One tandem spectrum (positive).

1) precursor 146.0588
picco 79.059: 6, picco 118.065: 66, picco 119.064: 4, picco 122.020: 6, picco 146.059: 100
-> The ion is C9H8NO+. (p = 0.92). It comes off at 174 s.
Peak formulas, by exact mass: 118.065: C8H8N+ (CO lost) | 146.059: C9H8NO+ (precursor)

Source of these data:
Source: Mus musculus
MS platform: maXis
Strain: FVB
Extract: ethanol-water (9:1)
Method: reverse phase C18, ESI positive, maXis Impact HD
Time: 5 months
Health: FVB, NASH driven HCC, no IgA
Genotype: Iga knockout
Treatment: high-fat diet
Antibiotics: none
Material: feces
Title: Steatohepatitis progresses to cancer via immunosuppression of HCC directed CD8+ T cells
